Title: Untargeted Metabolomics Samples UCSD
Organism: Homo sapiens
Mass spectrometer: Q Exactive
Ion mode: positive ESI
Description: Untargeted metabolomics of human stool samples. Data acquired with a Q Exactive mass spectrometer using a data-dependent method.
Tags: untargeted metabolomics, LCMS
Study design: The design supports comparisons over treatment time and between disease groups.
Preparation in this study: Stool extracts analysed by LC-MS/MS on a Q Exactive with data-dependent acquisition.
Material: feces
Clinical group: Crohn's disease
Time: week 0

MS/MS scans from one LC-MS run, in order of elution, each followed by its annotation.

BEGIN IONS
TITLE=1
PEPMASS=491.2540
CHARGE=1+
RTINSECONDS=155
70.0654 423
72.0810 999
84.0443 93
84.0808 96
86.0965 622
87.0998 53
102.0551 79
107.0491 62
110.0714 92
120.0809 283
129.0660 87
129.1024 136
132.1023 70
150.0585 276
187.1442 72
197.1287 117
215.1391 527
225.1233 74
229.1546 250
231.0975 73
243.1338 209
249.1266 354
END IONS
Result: Likely formula C21H38N4O7S ([M+H]+, ion C21H39N4O7S+).
Peak assignments: 243.1338 C11H19N2O4+ | 231.0975 C9H15N2O5+ | 229.1546 C11H21N2O3+ | 225.1233 C11H17N2O3+ | 215.1391 C10H19N2O3+ | 197.1287 C10H17N2O2+ | 187.1442 C9H19N2O2+ | 150.0585 C5H12NO2S+ | 132.1023 C6H14NO2+ | 129.1024 C6H13N2O+ | 129.0660 C5H9N2O2+ | 120.0809 C8H10N+ | 110.0714 C5H8N3+ | 107.0491 C7H7O+ | 102.0551 C4H8NO2+ | 86.0965 C5H12N+ | 84.0808 C5H10N+ | 84.0443 C4H6NO+ | 72.0810 C4H10N+ | 70.0654 C4H8N+
Candidates for C21H38N4O7S [M+H]+, with the chance of each: CSCCC(NC(=O)C(NC(=O)C(CCC(=O)O)NC(=O)C(N)CC(C)C)C(C)C)C(=O)O (in silico), p=0.15 | CCC(C)C(N)C(=O)NC(CCC(=O)O)C(=O)NC(C(=O)NC(CCSC)C(=O)O)C(C)C (in silico), p=0.03 | other, p=0.82

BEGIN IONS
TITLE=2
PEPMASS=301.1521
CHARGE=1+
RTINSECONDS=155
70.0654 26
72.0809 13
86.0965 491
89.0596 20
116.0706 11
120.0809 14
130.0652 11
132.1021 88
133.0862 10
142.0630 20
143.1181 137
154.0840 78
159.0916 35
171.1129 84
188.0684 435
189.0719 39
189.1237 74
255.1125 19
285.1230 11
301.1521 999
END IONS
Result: Likely formula C15H22N2O3 ([M+Na]+, ion C15H22N2NaO3+).
Peak assignments: 301.1521 C15H22N2NaO3+ (precursor) | 189.1237 C8H17N2O3+ (C7H5Na lost) | 188.0684 C9H11NNaO2+ (C6H11NO lost) | 171.1129 C8H15N2O2+ (C7H7NaO lost) | 159.0916 C10H11N2+ (C5H11NaO3 lost) | 154.0840 C6H13NNaO2+ (C9H9NO lost) | 143.1181 C7H15N2O+ (C8H7NaO2 lost) | 142.0630 C8H9NNa+ (C7H13NO3 lost) | 132.1021 C6H14NO2+ (C9H8NNaO lost) | 86.0965 C5H12N+ | 70.0654 C4H8N+

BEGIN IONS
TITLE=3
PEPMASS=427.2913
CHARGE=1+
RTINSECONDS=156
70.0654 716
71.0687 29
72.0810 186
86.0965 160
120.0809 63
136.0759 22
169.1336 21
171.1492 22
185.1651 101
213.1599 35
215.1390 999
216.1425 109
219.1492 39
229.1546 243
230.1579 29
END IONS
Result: Likely formula C21H38N4O5 ([M+H]+, ion C21H39N4O5+). Class: Polypeptides.
Peak assignments: 229.1546 C11H21N2O3+ (C10H18N2O2 lost) | 215.1390 C10H19N2O3+ | 185.1651 C10H21N2O+ | 120.0809 C8H10N+ | 86.0965 C5H12N+ | 72.0810 C4H10N+ | 70.0654 C4H8N+
Candidates for C21H38N4O5 [M+H]+, with the chance of each: CC(C)CC(NC(=O)C(N)C(C)C)C(=O)N1CCCC1C(=O)NC(C(=O)O)C(C)C, p=0.15 | CCC(C)C(NC(=O)C(N)C(C)C)C(=O)N1CCCC1C(=O)NC(C(=O)O)C(C)C (in silico), p=0.07 | other, p=0.78

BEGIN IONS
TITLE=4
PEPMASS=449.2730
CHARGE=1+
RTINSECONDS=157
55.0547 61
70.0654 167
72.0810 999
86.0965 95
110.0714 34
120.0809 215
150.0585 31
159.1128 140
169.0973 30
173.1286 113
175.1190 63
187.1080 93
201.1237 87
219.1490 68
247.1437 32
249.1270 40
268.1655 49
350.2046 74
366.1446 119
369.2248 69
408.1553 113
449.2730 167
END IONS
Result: Likely formula C21H38N4O5 ([M+Na]+, ion C21H38N4NaO5+). Another ion of the same compound would help confirm this.
Peak assignments: 449.2730 C21H38N4NaO5+ (precursor) | 350.2046 C16H29N3NaO4+ (C5H9NO lost) | 268.1655 C13H22N3O3+ (C8H16NNaO2 lost) | 219.1490 C13H19N2O+ | 201.1237 C9H17N2O3+ | 187.1080 C8H15N2O3+ | 175.1190 C6H15N4O2+ | 173.1286 C8H17N2O2+ | 159.1128 C7H15N2O2+ | 120.0809 C8H10N+ | 86.0965 C5H12N+ | 72.0810 C4H10N+ | 70.0654 C4H8N+ | 55.0547 C4H7+

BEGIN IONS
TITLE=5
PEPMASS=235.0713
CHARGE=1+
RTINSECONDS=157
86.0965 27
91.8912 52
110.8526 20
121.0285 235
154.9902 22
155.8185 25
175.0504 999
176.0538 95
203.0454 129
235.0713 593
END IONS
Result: Likely formula C11H10N2O4 ([M+H]+, ion C11H11N2O4+).
Peak assignments: 235.0713 C11H11N2O4+ (precursor) | 203.0454 C10H7N2O3+ (CH4O lost) | 175.0504 C9H7N2O2+ (C2H4O2 lost) | 121.0285 C7H5O2+ (C4H6N2O2 lost)
